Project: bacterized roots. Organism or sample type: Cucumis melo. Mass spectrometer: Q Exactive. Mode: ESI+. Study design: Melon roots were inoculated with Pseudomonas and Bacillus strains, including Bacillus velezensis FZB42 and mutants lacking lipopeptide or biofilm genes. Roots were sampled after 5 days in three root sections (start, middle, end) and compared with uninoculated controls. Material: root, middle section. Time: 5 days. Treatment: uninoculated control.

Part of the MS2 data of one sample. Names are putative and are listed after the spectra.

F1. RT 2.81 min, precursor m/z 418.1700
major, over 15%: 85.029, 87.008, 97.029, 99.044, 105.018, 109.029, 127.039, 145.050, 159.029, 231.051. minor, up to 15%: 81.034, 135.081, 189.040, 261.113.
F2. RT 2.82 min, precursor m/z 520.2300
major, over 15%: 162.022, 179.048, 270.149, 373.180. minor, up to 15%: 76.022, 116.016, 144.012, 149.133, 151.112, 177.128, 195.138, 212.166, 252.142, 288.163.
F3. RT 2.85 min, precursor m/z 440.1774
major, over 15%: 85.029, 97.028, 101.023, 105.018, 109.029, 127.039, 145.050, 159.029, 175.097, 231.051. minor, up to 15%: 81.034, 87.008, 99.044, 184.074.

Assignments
F1 (418.1700): Likely formula C18H24O10 ([M+NH4]+, ion C18H28NO10+).
Peak formulas, by exact mass: m/z 261.113 C15H17O4+; m/z 231.051 C9H11O7+; m/z 189.040 C7H9O6+; m/z 159.029 C6H7O5+; m/z 145.050 C6H9O4+; m/z 135.081 C9H11O+; m/z 127.039 C6H7O3+; m/z 109.029 C6H5O2+; m/z 105.018 C3H5O4+; m/z 99.044 C5H7O2+; m/z 97.029 C5H5O2+; m/z 87.008 C3H3O3+; m/z 85.029 C4H5O2+; m/z 81.034 C5H5O+
F2 (520.2300): Likely formula C22H37N3O9S ([M+H]+, ion C22H38N3O9S+).
Peak formulas, by exact mass: m/z 373.180 C17H29N2O5S+; m/z 288.163 C14H26NO3S+; m/z 252.142 C14H22NOS+; m/z 195.138 C12H19O2+; m/z 179.048 C5H11N2O3S+; m/z 177.128 C12H17O+; m/z 162.022 C5H8NO3S+; m/z 151.112 C10H15O+; m/z 149.133 C11H17+; m/z 116.016 C4H6NOS+; m/z 76.022 C2H6NS+
F3 (440.1774): Ion formula probably C17H30NO12+.
Peak formulas, by exact mass: m/z 231.051 C9H11O7+; m/z 175.097 C8H15O4+; m/z 159.029 C6H7O5+; m/z 145.050 C6H9O4+; m/z 127.039 C6H7O3+; m/z 109.029 C6H5O2+; m/z 105.018 C3H5O4+; m/z 101.023 C4H5O3+; m/z 99.044 C5H7O2+; m/z 97.028 C5H5O2+; m/z 87.008 C3H3O3+; m/z 85.029 C4H5O2+; m/z 81.034 C5H5O+
